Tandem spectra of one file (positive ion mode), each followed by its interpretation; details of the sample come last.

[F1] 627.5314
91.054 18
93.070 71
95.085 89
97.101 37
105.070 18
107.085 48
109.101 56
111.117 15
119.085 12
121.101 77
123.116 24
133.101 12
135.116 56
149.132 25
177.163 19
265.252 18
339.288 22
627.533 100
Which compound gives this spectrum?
Ion C41H71O4+, likely [M+H-H2O]+ of C41H72O5; structure open. Likely class: Glycerolipids. Confidence 0.99. RT 72.1 min.
Peak assignments: 627.533 = C41H71O4+ precursor; 339.288 = C21H39O3+; 265.252 = C18H33O+; 177.163 = C13H21+; 149.132 = C11H17+; 135.116 = C10H15+; 133.101 = C10H13+; 123.116 = C9H15+; 121.101 = C9H13+; 119.085 = C9H11+; 111.117 = C8H15+; 109.101 = C8H13+; 107.085 = C8H11+; 105.070 = C8H9+; 97.101 = C7H13+; 95.085 = C7H11+; 93.070 = C7H9+; 91.054 = C7H7+

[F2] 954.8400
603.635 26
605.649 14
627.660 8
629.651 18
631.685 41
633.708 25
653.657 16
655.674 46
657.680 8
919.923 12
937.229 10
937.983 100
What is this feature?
Unknown. RT 72.4 min.

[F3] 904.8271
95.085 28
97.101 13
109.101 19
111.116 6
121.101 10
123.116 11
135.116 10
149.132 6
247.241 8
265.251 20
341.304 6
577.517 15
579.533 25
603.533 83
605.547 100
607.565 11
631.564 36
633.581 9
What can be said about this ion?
Level 3: TG 54:2 | C57H106O6 | [M+NH4]+. RT 72.4 min.
Peak assignments: 633.581 = C41H77O4+; 631.564 = C41H75O4+; 607.565 = C39H75O4+; 605.547 = C39H73O4+; 603.533 = C39H71O4+; 579.533 = C37H71O4+; 577.517 = C37H69O4+; 341.304 = C21H41O3+; 265.251 = C18H33O+; 247.241 = C18H31+; 149.132 = C11H17+; 135.116 = C10H15+; 123.116 = C9H15+; 121.101 = C9H13+; 111.116 = C8H15+; 109.101 = C8H13+; 97.101 = C7H13+; 95.085 = C7H11+

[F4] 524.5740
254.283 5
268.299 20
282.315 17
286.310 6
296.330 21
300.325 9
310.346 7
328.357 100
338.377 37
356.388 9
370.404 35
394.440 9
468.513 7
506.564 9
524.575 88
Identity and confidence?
Ion formula C35H74NO+; adduct and structure open. Likely class: Organonitrogen compounds. Confidence 0.98. RT 72.5 min.
Peak assignments: 524.575 = C35H74NO+ precursor; 506.564 = C35H72N+ (H2O lost); 468.513 = C31H66NO+ (C4H8 lost); 394.440 = C27H56N+ (C8H18O lost); 370.404 = C24H52NO+ (C11H22 lost); 356.388 = C23H50NO+ (C12H24 lost); 338.377 = C23H48N+ (C12H26O lost); 328.357 = C21H46NO+ (C14H28 lost); 310.346 = C21H44N+; 300.325 = C19H42NO+; 296.330 = C20H42N+; 286.310 = C18H40NO+; 282.315 = C19H40N+; 268.299 = C18H38N+; 254.283 = C17H36N+

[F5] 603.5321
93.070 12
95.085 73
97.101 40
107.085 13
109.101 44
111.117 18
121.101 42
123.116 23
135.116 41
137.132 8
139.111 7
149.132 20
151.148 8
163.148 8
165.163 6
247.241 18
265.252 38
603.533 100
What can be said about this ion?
Ion C39H71O4+, likely [M+H-H2O]+ of C39H72O5; structure open. Likely class: Glycerolipids. Confidence 0.96. RT 72.6 min.
Peak assignments: 603.533 = C39H71O4+ precursor; 265.252 = C18H33O+; 247.241 = C18H31+; 165.163 = C12H21+; 163.148 = C12H19+; 151.148 = C11H19+; 149.132 = C11H17+; 139.111 = C9H15O+; 137.132 = C10H17+; 135.116 = C10H15+; 123.116 = C9H15+; 121.101 = C9H13+; 111.117 = C8H15+; 109.101 = C8H13+; 107.085 = C8H11+; 97.101 = C7H13+; 95.085 = C7H11+; 93.070 = C7H9+

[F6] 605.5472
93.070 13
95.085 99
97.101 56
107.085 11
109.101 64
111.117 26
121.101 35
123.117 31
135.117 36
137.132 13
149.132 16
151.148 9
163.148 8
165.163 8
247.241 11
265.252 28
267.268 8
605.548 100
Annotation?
Ion C39H73O4+, likely [M+H-H2O]+ of C39H74O5; structure open. Likely class: Glycerolipids. Confidence 0.95. RT 73.0 min.
Peak assignments: 605.548 = C39H73O4+ precursor; 267.268 = C18H35O+; 265.252 = C18H33O+; 247.241 = C18H31+; 165.163 = C12H21+; 163.148 = C12H19+; 151.148 = C11H19+; 149.132 = C11H17+; 137.132 = C10H17+; 135.117 = C10H15+; 123.117 = C9H15+; 121.101 = C9H13+; 111.117 = C8H15+; 109.101 = C8H13+; 107.085 = C8H11+; 97.101 = C7H13+; 95.085 = C7H11+; 93.070 = C7H9+

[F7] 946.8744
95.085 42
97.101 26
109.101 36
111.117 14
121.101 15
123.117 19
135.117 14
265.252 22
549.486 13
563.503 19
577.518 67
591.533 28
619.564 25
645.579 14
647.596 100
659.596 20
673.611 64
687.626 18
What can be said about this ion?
triacylglycerol; TG 57:2; C60H112O6; [M+NH4]+. Sum composition; the individual chains are not resolved. RT 73.0 min.
Peak assignments: 687.626 = C45H83O4+; 673.611 = C44H81O4+; 659.596 = C43H79O4+; 647.596 = C42H79O4+; 645.579 = C42H77O4+; 619.564 = C40H75O4+; 591.533 = C38H71O4+; 577.518 = C37H69O4+; 563.503 = C36H67O4+; 549.486 = C35H65O4+; 265.252 = C18H33O+; 135.117 = C10H15+; 123.117 = C9H15+; 121.101 = C9H13+; 111.117 = C8H15+; 109.101 = C8H13+; 97.101 = C7H13+; 95.085 = C7H11+

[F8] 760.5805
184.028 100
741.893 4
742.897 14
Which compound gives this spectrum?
Ion formula C42H83NO8P+; adduct and structure open. Likely class: Glycerophospholipids. Confidence 0.96. RT 74.0 min.
Peak assignments: 184.028 = C8H9O3P+•

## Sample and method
Sample origin: Homo sapiens
Acquired on: LTQ Orbitrap Velos
Material: primary human airway epithelial cells
Treatment: icMERS-CoV infection
Method: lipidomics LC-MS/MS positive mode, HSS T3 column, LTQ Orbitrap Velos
Time: 24 h
Data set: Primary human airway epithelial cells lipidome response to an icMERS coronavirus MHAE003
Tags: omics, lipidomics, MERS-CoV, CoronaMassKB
